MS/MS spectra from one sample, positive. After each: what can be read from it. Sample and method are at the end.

{"Spectrum": "S1", "PrecMz": 262.1274, "PrecursorCharge": "1+", "mz": [55.0538,57.0330,69.0328,72.0801,84.0800,85.0276,87.0306,97.0275,102.0904,112.0384,114.0903,118.0853,127.0380,130.0852,143.0567,150.0902,161.0673,196.0958,198.1113,216.1217,244.1166,262.1273], "y": [0.102,0.077,0.157,0.814,0.484,0.165,0.207,0.227,0.186,0.159,0.124,0.247,0.158,0.212,0.130,0.107,0.149,0.087,0.371,1.000,0.517,0.247], "ann": ["C4H7+","C3H5O+","C4H5O+","C4H10N+","C5H10N+","C4H5O2+","","C5H5O2+","C5H12NO+","C5H6NO2+","C6H12NO+","C5H12NO2+","C6H7O3+","C6H12NO2+","","C9H12NO+","","C10H14NO3+ loss of CH6O3","C10H16NO3+ loss of CH2O2 + H2O","C10H18NO4+ loss of CH2O2","C11H18NO5+ loss of H2O","C11H20NO6+ (precursor)"]}
Annotation: Ion formula C11H20NO6+; adduct and structure open. Likely class: Carboxylic acids and derivatives. Estimated probability 1.00. RT 1.9 min.

{"Spectrum": "S2", "PrecMz": 280.1381, "PrecursorCharge": "1+", "mz": [55.0539,69.0329,72.0802,84.0801,85.0278,87.0309,97.0276,102.0906,112.0383,114.0904,118.0854,127.0381,130.0854,143.0569,150.0903,161.0672,196.0962,198.1114,216.1221,234.1330,244.1170,262.1275], "y": [0.046,0.086,0.630,0.310,0.091,0.098,0.144,0.118,0.078,0.110,0.287,0.132,0.209,0.089,0.067,0.107,0.069,0.281,1.000,0.102,0.620,0.602], "ann": ["C4H7+","","C4H10N+","C5H10N+","C4H5O2+","","C5H5O2+","C5H12NO+","","C6H12NO+","C5H12NO2+","","C6H12NO2+","","C9H12NO+","","C10H14NO3+ loss of CH8O4","C10H16NO3+ loss of CH6O4","C10H18NO4+ loss of CH2O2 + H2O","","C11H18NO5+ loss of 2 H2O","C11H20NO6+ loss of H2O"]}
Annotation: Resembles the [M+H]+ spectrum of a known compound (CC(C)(C)C(N)C(=O)OCC(=O)C(O)C(O)C(O)CO, m/z 294.1547); the precursor differs by -CH2. That gives C11H21NO7 ([M+H]+). Suggests one CH2 fewer (demethylated form or lower homolog). The formula is firmer than the structure. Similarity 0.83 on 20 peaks. RT 1.9 min.

{"Spectrum": "S3", "PrecMz": 128.0699, "PrecursorCharge": "1+", "mz": [53.0381,54.0334,55.0174,55.0538,56.0491,56.9643,57.0443,65.0379,67.0410,68.0489,69.0692,70.0645,71.0723,72.0437,80.0488,82.0644,83.0722,86.0594,100.0749,102.0457,110.0591,128.0699], "y": [0.048,0.062,0.038,0.356,0.067,0.053,0.066,0.034,0.083,0.042,0.034,1.000,0.030,0.032,0.065,0.916,0.058,0.038,0.741,0.030,0.071,0.408], "ann": ["C4H5+ loss of C2H5NO2","C3H4N+ loss of C3H6O2","","C4H7+ loss of C2H3NO2","C3H6N+ loss of C3H4O2","","","","","C4H6N+ loss of C2H4O2","","C4H8N+ loss of C2H2O2","","","C5H6N+ loss of CH4O2","C5H8N+ loss of CH2O2","","","C5H10NO+ loss of CO","","C6H8NO+ loss of H2O","C6H10NO2+ (precursor)"]}
Annotation: Ion formula C6H10NO2+; adduct and structure open. Estimated probability 0.99. RT 1.9 min.

{"Spectrum": "S4", "PrecMz": 302.1198, "PrecursorCharge": "1+", "mz": [78.0492,130.9321,140.0671,143.0305,158.9266,176.9368,182.0777,184.9426,189.9476,190.9378,201.0590,202.9530,204.0982,220.9624,222.1090,238.9735,248.9587,266.0977,266.9695,284.1090,302.1196], "y": [0.062,0.118,0.146,0.572,0.122,0.098,0.746,0.081,0.054,0.059,0.100,0.072,0.135,0.121,0.119,0.071,0.178,0.141,0.087,0.130,1.000], "ann": ["","","C5H11NNaO2+","C4H8NaO4+","","","C7H13NNaO3+","","","","","","","","C10H17NNaO3+ loss of CH4O4","","","","","C11H19NNaO6+ loss of H2O","C11H21NNaO7+ (precursor)"]}
Annotation: C11H21NNaO7+; most likely C11H21NO7 as [M+Na]+. No structure assigned. Estimated probability 0.93. RT 1.9 min.
Possible structures for C11H21NO7 [M+Na]+ (probability): CC(C)C(NC(C=O)C(O)C(O)C(O)CO)C(=O)O 12%; N-(1-deoxy-fructopyranos-1-yl)-valine betaine, CC(C)C(NCC1(O)OCC(O)C(O)C1O)C(=O)O 5%; something else 83%

{"Spectrum": "S5", "PrecMz": 216.1222, "PrecursorCharge": "1+", "mz": [55.0174,55.0538,56.0490,57.0330,57.0694,69.0329,70.0644,72.0801,73.0277,82.0644,84.0800,85.0276,86.0956,96.0800,97.0275,99.0432,113.0223,114.0904,126.0904,156.1011,198.1113,216.1220], "y": [0.109,0.212,0.056,0.082,0.083,0.097,0.065,0.540,0.071,0.060,1.000,0.147,0.212,0.060,0.071,0.058,0.072,0.219,0.095,0.062,0.162,0.931], "ann": ["C3H3O+","C4H7+","C3H6N+","C3H5O+","C4H9+","C4H5O+","C4H8N+","C4H10N+","C3H5O2+","C5H8N+","C5H10N+","C4H5O2+","C5H12N+","C6H10N+","C5H5O2+","C5H7O2+","C5H5O3+","C6H12NO+","C7H12NO+ loss of C3H6O3","C8H14NO2+ loss of C2H4O2","C10H16NO3+ loss of H2O","C10H18NO4+ (precursor)"]}
Annotation: Ion formula C10H18NO4+; adduct and structure open. Estimated probability 0.99. RT 1.9 min.

{"Spectrum": "S6", "PrecMz": 244.1169, "PrecursorCharge": "1+", "mz": [55.0174,55.0537,72.0801,81.0327,82.0644,83.0483,84.0437,84.0800,96.0436,97.0276,110.0593,112.0385,126.0904,138.0543,143.0568,150.0904,154.0855,168.1012,180.1010,196.0960,198.1116,244.1170], "y": [0.064,0.132,0.299,0.086,0.086,0.055,0.085,0.087,0.062,0.759,0.071,0.821,0.123,0.080,0.449,0.375,0.245,0.138,0.163,0.165,1.000,0.574], "ann": ["C3H3O+","C4H7+","C4H10N+","C5H5O+","C5H8N+","C5H7O+","C4H6NO+","C5H10N+","C5H6NO+","C5H5O2+","C6H8NO+","C5H6NO2+","C7H12NO+","C7H8NO2+","","C9H12NO+ loss of C2H6O4","C8H12NO2+ loss of C3H6O3","C9H14NO2+ loss of C2H4O3","C10H14NO2+ loss of CH2O2 + H2O","C10H14NO3+ loss of CH4O2","C10H16NO3+ loss of CH2O2","C11H18NO5+ (precursor)"]}
Annotation: Ion formula C11H18NO5+; adduct and structure open. Likely class: Carboxylic acids and derivatives. Estimated probability 0.98. RT 1.9 min.

{"Spectrum": "S7", "PrecMz": 148.0419, "PrecursorCharge": "1+", "mz": [55.9340,56.0490,58.9945,60.9903,61.0102,65.0381,66.0414,74.0230,74.0594,78.0167,87.0058,87.0256,88.9850,91.9549,102.0543,104.0323,104.0521,106.9955,122.0311,122.0423,133.0113,133.0311], "y": [0.208,1.000,0.053,0.473,0.740,0.069,0.102,0.075,0.050,0.051,0.230,0.114,0.127,0.063,0.103,0.064,0.235,0.050,0.089,0.038,0.052,0.154], "ann": ["","C3H6N+ loss of C2H4O2S","C2H3S+ loss of C3H7NO2","","C2H5S+ loss of C3H5NO2","C5H5+ loss of H5NO2S","","C2H4NO2+ loss of C3H6S","C3H8NO+ loss of C2H2OS","","","C4H7S+ loss of CH3NO2","","","C4H8NO2+ loss of CH2S","","C4H10NS+ loss of CO2","","","","",""]}
Annotation: Ion formula C5H10NO2S+; adduct and structure open. Estimated probability 0.91. RT 2.0 min.
Possible structures for C5H11NO3S [M+H-H2O]+ (probability): Methionine sulfoxide, C[S+]([O-])CCC(N)C(=O)O 11%; [(1S)-1-carboxy-3-methylsulfanylpropyl]-oxidoazanium, CSCCC([NH2+][O-])C(=O)O 6%; 2-amino-4-methylsulfanylbutaneperoxoic acid, CSCCC(N)C(=O)OO 6%; something else 77%

{"Spectrum": "S8", "PrecMz": 102.0367, "PrecursorCharge": "1+", "mz": [54.0334,55.0538,55.9339,56.0490,56.9643,57.0330,57.9867,58.0646,58.9945,60.0439,60.0803,62.0053,68.0489,69.0567,71.9512,72.0801,74.0593,74.0957,75.0256,84.0437,85.0099,102.0363], "y": [0.037,0.026,0.023,0.186,0.044,0.038,0.029,0.117,0.974,0.051,0.013,0.013,0.137,0.073,0.030,0.029,0.013,0.037,0.051,0.023,1.000,0.086], "ann": ["","","","C3H6N+ loss of CH2S","","","","C3H8N+ loss of CS","C2H3S+ loss of C2H5N","","","","C4H6N+ loss of H2S","","","","","","C3H7S+ loss of HCN","","C4H5S+ loss of NH3","C4H8NS+ (precursor)"]}
Annotation: Ion formula C4H8NS+; adduct and structure open. Possibly formed in the source. Estimated probability 1.00. RT 2.0 min.

{"Spectrum": "S9", "PrecMz": 193.0962, "PrecursorCharge": "1+", "mz": [56.9643,58.0646,80.0488,84.9590,86.0593,94.0643,100.9902,106.0643,108.0435,114.0542,118.0643,119.0008,134.0592,136.0385,136.0749,146.9957,147.0910,149.0701,162.0541,165.0062,175.0858,193.0963], "y": [0.048,0.065,0.652,0.050,0.077,0.011,0.023,0.056,0.018,0.024,0.050,0.008,0.395,0.029,0.018,0.008,0.009,0.065,0.012,0.015,0.013,1.000], "ann": ["","C3H8N+","C5H6N+ from *c1cccnc1","","C4H8NO+","C6H8N+ loss of C4H5NO2","","C7H8N+ loss of C3H5NO2","C6H6NO+ loss of C4H7NO","C5H8NO2+ from *C1CC(O)C(=O)N1C","C8H8N+ loss of C2H5NO2","","C8H8NO+ loss of C2H5NO","C7H6NO2+ loss of C3H7N","C8H10NO+ loss of C2H3NO","","C9H11N2+ loss of CH2O2","C8H9N2O+ loss of C2H4O","C9H8NO2+ loss of CH5N","","C10H11N2O+ loss of H2O","C10H13N2O2+ (precursor)"]}
Annotation: Neutral formula C10H12N2O2 ([M+H]+); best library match 3-Hydroxycotinine, SMILES O=C1C(O)CC(c2cccnc2)N1C. Class: Pyridines and derivatives. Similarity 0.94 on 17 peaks. RT 2.0 min.

{"Spectrum": "S10", "PrecMz": 109.1005, "PrecursorCharge": "1+", "mz": [53.0381,55.0174,55.0538,58.9529,58.9974,59.9297,60.9375,65.0380,67.0536,69.0692,72.9364,77.0081,79.0535,80.0487,81.0328,81.0692,90.9469,91.0534,94.0405,95.0154,95.0483,109.1003], "y": [0.793,0.127,0.278,0.053,0.057,0.044,0.045,0.167,1.000,0.081,0.970,0.061,0.412,0.082,0.359,0.487,0.310,0.089,0.172,0.042,0.098,0.325], "ann": ["C4H5+ loss of C4H8","","C4H7+ loss of C4H6","","","","","C5H5+ loss of C3H8","C5H7+ loss of C3H6","C5H9+ loss of C3H4","","","C6H7+ loss of C2H6","","","C6H9+ loss of C2H4","","","","","","C8H13+ (precursor)"]}
Annotation: Ion formula C8H13+; adduct and structure open. Estimated probability 0.99. RT 2.0 min.

{"Spectrum": "S11", "PrecMz": 144.1011, "PrecursorCharge": "1+", "mz": [53.0381,55.0537,56.0490,56.9643,58.0646,69.0694,70.0645,72.0802,80.0489,81.0328,84.0436,84.0800,84.9590,96.0436,98.0592,98.0956,115.9689,117.0690,126.0541,129.0686,129.9847,144.1009], "y": [0.050,0.241,0.192,0.092,0.062,0.060,0.568,0.050,0.074,0.068,0.212,0.130,0.098,0.106,0.838,1.000,0.064,0.074,0.151,0.077,0.218,0.399], "ann": ["C4H5+ loss of C3H9NO2","C4H7+ loss of C3H7NO2","C3H6N+ loss of C4H8O2","","C3H8N+ loss of C4H6O2","C5H9+ loss of C2H5NO2","C4H8N+ loss of C3H6O2","C4H10N+ loss of C3H4O2","C5H6N+ loss of C2H8O2","C5H5O+ loss of C2H9NO","C4H6NO+ loss of C3H8O","C5H10N+ loss of C2H4O2","","C5H6NO+ loss of C2H8O","C5H8NO+ loss of C2H6O","C6H12N+ loss of CH2O2","","","","","","C7H14NO2+ (precursor)"]}
Annotation: Ion formula C7H14NO2+; adduct and structure open. Estimated probability 0.99. RT 2.0 min.

{"Spectrum": "S12", "PrecMz": 112.0499, "PrecursorCharge": "1+", "mz": [52.0178,54.0335,55.0174,55.0539,56.0490,56.9644,66.0416,67.0285,67.0536,68.0125,68.0488,69.0441,70.0645,71.0232,84.0438,84.0799,94.0279,94.0391,94.0647,95.0231,96.0434,112.0496], "y": [0.039,0.012,0.016,0.016,0.057,0.011,0.010,0.066,0.022,0.072,0.048,0.206,0.028,0.020,0.018,0.051,0.023,0.101,0.020,0.656,0.012,1.000], "ann": ["","","","","","","","C3H3N2+ loss of CH3NO","","C3H2NO+ loss of CH4N2","","C3H5N2+ loss of HNCO","","C2H3N2O+ loss of C2H3N","","","","C4H4N3+ loss of H2O","","C4H3N2O+ loss of NH3","","C4H6N3O+ (precursor)"]}
Annotation: C4H5N3O, [M+H]+: Cytosine or an isomer (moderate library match). c1cnc(O)[nH]c1=N. Class: Diazines. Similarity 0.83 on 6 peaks. RT 2.0 min.

{"Spectrum": "S13", "PrecMz": 204.1221, "PrecursorCharge": "1+", "mz": [56.9643,57.0331,60.0802,70.9800,72.0802,84.9589,85.0276,113.9457,144.1008,145.0490,158.0120,158.0258,185.9269,204.1219], "y": [0.102,0.026,0.107,0.019,0.028,0.078,1.000,0.018,0.027,0.034,0.018,0.029,0.026,0.077], "ann": ["","","C3H10N+","","","","C4H5O2+","","","","","","","C9H18NO4+ (precursor)"]}
Annotation: Ion formula C9H18NO4+; adduct and structure open. Estimated probability 0.98. RT 2.0 min.

{"Spectrum": "S14", "PrecMz": 168.1011, "PrecursorCharge": "1+", "mz": [55.9339,57.0568,67.0536,77.0379,79.0536,81.0692,82.0644,91.0534,91.9547,93.0691,94.0643,95.0483,96.0436,105.0440,107.0721,119.0483,122.0592,122.0956,137.0589,140.0810,150.0904,168.1010], "y": [0.036,0.019,0.023,0.016,0.013,0.033,0.059,0.448,0.021,0.157,0.040,0.041,0.027,0.014,0.053,0.092,0.025,0.220,0.113,0.020,0.058,1.000], "ann": ["","","C5H7+","","","C6H9+ loss of C3H5NO2","C5H8N+ loss of C4H6O2","C7H7+ loss of C2H7NO2","","C7H9+ loss of C2H5NO2","C6H8N+ loss of C3H6O2","C6H7O+ loss of C3H7NO","C5H6NO+ loss of C4H8O","","C7H9N+•","C8H7O+ loss of CH7NO","C7H8NO+ loss of C2H6O","C8H12N+ loss of CH2O2","C8H9O2+ loss of CH5N","","C9H12NO+ loss of H2O","C9H14NO2+ (precursor)"]}
Annotation: C9H14NO2+; most likely C9H13NO2 as [M+H]+. No structure assigned. Estimated probability 0.92. RT 2.0 min.
Possible structures for C9H13NO2 [M+H]+ (probability): Ecgonidine, CN1C2CC=C(C(=O)O)C1CC2 39%; 8-methyl-8-azabicyclo[3.2.1]oct-2-ene-1-carboxylic acid, CN1C2CC=CC1(C(=O)O)CC2 6%; 6-methyl-6-azatricyclo[3.2.1.02,4]octane-7-carboxylic acid, CN1C2CC(C3CC32)C1C(=O)O 3%; something else 52%

{"Spectrum": "S15", "PrecMz": 104.0700, "PrecursorCharge": "1+", "mz": [51.0226,55.9339,56.0490,56.9643,58.0284,58.0646,59.0723,60.0803,61.0101,62.0596,69.0329,78.0457,85.9623,86.0308,86.0593,95.0483,96.0439,104.0698], "y": [0.016,0.050,0.155,0.182,0.023,1.000,0.016,0.130,0.493,0.011,0.012,0.030,0.109,0.011,0.011,0.022,0.013,0.028], "ann": ["","","C3H6N+ loss of CH4O2","","","C3H8N+ loss of CH2O2","","C3H10N+ loss of CO2","","","","","","","","","","C4H10NO2+ (precursor)"]}
Annotation: C4H10NO2+; most likely C4H9NO2 as [M+H]+. No structure assigned. Likely class: Carboxylic acids and derivatives. Estimated probability 0.99. RT 2.1 min.
Possible structures for C4H9NO2 [M+H]+ (probability): 2-aminobutyric acid, CCC(N)C(=O)O 10%; N-Ethylglycine, CCNCC(=O)O 3%; Dimethylglycine, CN(C)CC(=O)O 3%; something else 84%

{"Spectrum": "S16", "PrecMz": 369.3501, "PrecursorCharge": "1+", "mz": [57.0697,67.0539,69.0695,81.0695,83.0851,93.0694,95.0850,97.1007,105.0694,107.0850,109.1007,119.0850,121.1006,123.1163,133.1006,135.1162,147.1162,149.1318,161.1318,175.1474,215.1785,369.3502], "y": [0.206,0.167,0.239,0.444,0.254,0.191,0.545,0.183,0.195,0.234,0.503,0.188,0.222,0.196,0.236,0.466,0.781,0.221,0.562,0.233,0.182,1.000], "ann": ["C4H9+","C5H7+","C5H9+","C6H9+","C6H11+","C7H9+","C7H11+","C7H13+","C8H9+","C8H11+","C8H13+","C9H11+","C9H13+","C9H15+","C10H13+","C10H15+","C11H15+","C11H17+","C12H17+","C13H19+","C16H23+","C27H45+ (precursor)"]}
Annotation: Ion formula C27H45+; adduct and structure open. Likely class: Steroids and steroid derivatives. Estimated probability 1.00. RT 2.1 min.

{"Spectrum": "S17", "PrecMz": 126.0292, "PrecursorCharge": "1+", "mz": [53.0381,55.0286,56.0126,56.0491,69.9917,70.0394,70.0645,71.0234,80.0235,80.0488,83.0232,83.0723,98.0340,98.0591,99.0181,108.0183,108.0435,109.0024,126.0289], "y": [0.021,1.000,0.047,0.014,0.026,0.910,0.019,0.017,0.013,0.129,0.046,0.010,0.339,0.028,0.029,0.025,0.031,0.021,0.336], "ann": ["","C2H3N2+ loss of C2HNO2","C2H2NO+ loss of C2H2N2O","","","","","","","","C3H3N2O+ loss of HNCO","","C3H4N3O+ loss of CO","","","","","","C4H4N3O2+ (precursor)"]}
Annotation: Ion formula C4H4N3O2+; adduct and structure open. Possibly formed in the source. Estimated probability 1.00. RT 2.2 min.

{"Spectrum": "S18", "PrecMz": 259.0914, "PrecursorCharge": "1+", "mz": [56.0491,84.0436,91.0534,95.0849,105.0691,119.0846,130.0489,133.0997,147.1159,161.1314,212.9693,227.0243,229.0023,240.9642,245.0355], "y": [0.012,0.846,0.014,0.012,0.019,0.018,1.000,0.016,0.020,0.013,0.014,0.034,0.010,0.035,0.116], "ann": ["","C4H6NO+","","","","","C5H8NO3+","","","","","","","",""]}
Annotation: Ion formula C10H15N2O6+; adduct and structure open. Likely class: Carboxylic acids and derivatives. Estimated probability 1.00. RT 2.2 min.

{"Spectrum": "S19", "PrecMz": 310.1484, "PrecursorCharge": "1+", "mz": [70.0280,74.0229,85.0275,88.0385,116.0332,130.0850,135.0785,135.1063,148.0958,203.1835,208.0950,218.0652], "y": [0.180,1.000,0.148,0.088,0.387,0.281,0.068,0.055,0.297,0.064,0.148,0.065], "ann": ["C3H4NO+","C2H4NO2+","C4H5O2+","C3H6NO2+","C4H6NO3+","C6H12NO2+","C9H11O+","","C6H14NO3+","","C11H14NO3+",""]}
Annotation: Ion formula C12H24NO8+; adduct and structure open. Estimated probability 1.00. RT 2.3 min.

{"Spectrum": "S20", "PrecMz": 286.1388, "PrecursorCharge": "1+", "mz": [55.9338,57.0331,57.0695,82.9446,84.9590,95.0596,112.0862,136.0862,154.0968,170.9717,213.9771,231.9883,241.9724,243.0032,244.0050,246.0376,258.9728,261.0136,262.0157,268.9772,269.9785,286.1416], "y": [0.018,0.022,0.028,0.018,0.081,0.409,0.129,0.181,1.000,0.020,0.045,0.028,0.095,0.024,0.050,0.061,0.019,0.023,0.038,0.031,0.075,0.025], "ann": ["","","","","","C5H7N2+","C5H10N3+","C7H10N3+","C7H12N3O+","","","","","","","","","","","","",""]}
Annotation: C12H20N3O5+; most likely C12H19N3O5 as [M+H]+. No structure assigned. Likely class: Organooxygen compounds. Estimated probability 0.98. RT 2.4 min.
Possible structures for C12H19N3O5 [M+H]+ (probability): CC(=O)NCCc1cn(C2OC(CO)C(O)C2O)cn1 (in silico) 20%; something else 80%

{"Spectrum": "S21", "PrecMz": 214.1429, "PrecursorCharge": "1+", "mz": [55.9339,56.9644,67.0535,82.0644,83.0729,84.0800,84.9590,91.0535,93.0694,96.0801,100.0749,108.0798,111.0431,119.0480,122.0955,124.1111,150.0903,168.1007,169.9317,186.1115,196.1321,214.1427], "y": [0.060,0.026,0.031,0.670,0.029,0.043,0.028,0.040,0.027,0.031,0.047,0.065,0.023,0.044,0.035,0.033,0.081,0.157,0.067,0.027,1.000,0.849], "ann": ["","","","C5H8N+","","C5H10N+","","C7H7+","","","C5H10NO+","C7H10N+","","C8H7O+ loss of C3H13NO2","","","C9H12NO+ loss of C2H8O2","C9H14NO2+ loss of C2H6O","","","C11H18NO2+ loss of H2O","C11H20NO3+ (precursor)"]}
Annotation: C11H20NO3+; most likely C11H19NO3 as [M+H]+. No structure assigned. Likely class: Tropane alkaloids. Estimated probability 0.99. RT 2.4 min.
Possible structures for C11H19NO3 [M+H]+ (probability): Ecgonine ethyl ester, CCOC(=O)C1C(O)CC2CCC1N2C 49%; CCOC(=O)C1CC2CC(O)CC1N2C (in silico) 3%; CCOC(=O)C1CC2CC(CC1O)N2C (in silico) 3%; CCOC(=O)C(=C1CCCN1C)C(C)O (in silico) 3%; something else 42%

{"Spectrum": "S22", "PrecMz": 148.0961, "PrecursorCharge": "1+", "mz": [53.9385,56.0490,56.9643,58.0646,58.9945,59.0486,65.0380,74.0230,74.0594,84.0437,84.0800,85.0277,92.0489,92.0570,102.0541,102.0905,120.0301,120.0434,120.0799,130.0277,138.0405,148.0958], "y": [0.029,1.000,0.029,0.764,0.036,0.188,0.018,0.359,0.292,0.138,0.019,0.043,0.020,0.019,0.330,0.255,0.029,0.020,0.020,0.018,0.020,0.028], "ann": ["","C3H6N+ loss of C3H8O3","","C3H8N+ loss of C3H6O3","","C3H7O+ loss of C3H7NO2","","C2H4NO2+ loss of C4H10O","C3H8NO+ loss of C3H6O2","C4H6NO+ loss of C2H8O2","","C4H5O2+ loss of C2H9NO","","","C4H8NO2+ loss of C2H6O","C5H12NO+ loss of CH2O2","","","","","","C6H14NO3+ (precursor)"]}
Annotation: Ion formula C6H14NO3+; adduct and structure open. Likely class: Carboxylic acids and derivatives. Estimated probability 1.00. RT 2.5 min.

{"Spectrum": "S23", "PrecMz": 110.0343, "PrecursorCharge": "1+", "mz": [53.0381,54.0335,54.0415,55.0286,55.0538,56.0489,56.9645,59.9297,65.0380,67.0284,67.0411,67.0537,68.0489,68.0571,80.0488,82.0392,82.0644,83.0232,83.0596,92.0487,110.0340], "y": [0.022,0.020,0.014,1.000,0.046,0.020,0.012,0.026,0.110,0.022,0.098,0.031,0.023,0.018,0.043,0.344,0.166,0.041,0.018,0.068,0.583], "ann": ["","","","C2H3N2+ loss of C2HNO","","","","","","","","","","","","C3H4N3+ loss of CO","","C3H3N2O+ loss of HCN","","","C4H4N3O+ (precursor)"]}
Annotation: C4H4N3O+; most likely C4H3N3O as [M+H]+. No structure assigned. Estimated probability 0.92. RT 2.5 min.

{"Spectrum": "S24", "PrecMz": 262.1274, "PrecursorCharge": "1+", "mz": [56.9644,57.0331,60.0803,84.9586,85.0276,101.0226,103.0382,144.1008,149.8631,185.0450,203.0544,262.1277], "y": [0.017,0.030,0.190,0.014,1.000,0.055,0.065,0.033,0.014,0.013,0.037,0.215], "ann": ["","C3H5O+","C3H10N+","","C4H5O2+","C4H5O3+","C4H7O3+","C7H14NO2+","","","C8H11O6+ loss of C3H9N","C11H20NO6+ (precursor)"]}
Annotation: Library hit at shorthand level: CAR 4:1;O2 | C11H19NO6 | [M+H]+. Compound class: acylcarnitine. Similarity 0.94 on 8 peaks. RT 2.5 min.

{"Spectrum": "S25", "PrecMz": 160.0749, "PrecursorCharge": "1+", "mz": [55.9340,56.9642,57.0442,58.9944,69.0328,70.0646,72.0800,84.9593,86.0592,87.0434,91.0534,114.0904,115.0531,116.9654,117.0564,118.0641,130.0641,131.0717,131.9810,132.0798,145.9967,160.0745], "y": [0.110,0.183,0.104,0.095,0.084,0.096,0.203,0.084,0.131,0.157,0.126,0.298,0.136,0.081,0.244,1.000,0.401,0.145,0.158,0.445,0.085,0.326], "ann": ["","","","","C4H5O+ loss of C6H5N","","","","","","C7H7+ loss of C3H3NO","","C9H7+ loss of CH3NO","","C8H7N+•","C8H8N+ loss of C2H2O","C9H8N+ loss of CH2O","C9H9N+•","","C9H10N+ loss of CO","","C10H10NO+ (precursor)"]}
Annotation: Ion formula C10H10NO+; adduct and structure open. Likely class: Indoles and derivatives. Possibly formed in the source. Estimated probability 1.00. RT 2.6 min.

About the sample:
Species: Homo sapiens
Mass spectrometer: Orbitrap Fusion Lumos
Sample: extract: cold ethanol protein precipitation; material: plasma (NIST SRM 1950); method: C18 HSS T3, positive mode
Project: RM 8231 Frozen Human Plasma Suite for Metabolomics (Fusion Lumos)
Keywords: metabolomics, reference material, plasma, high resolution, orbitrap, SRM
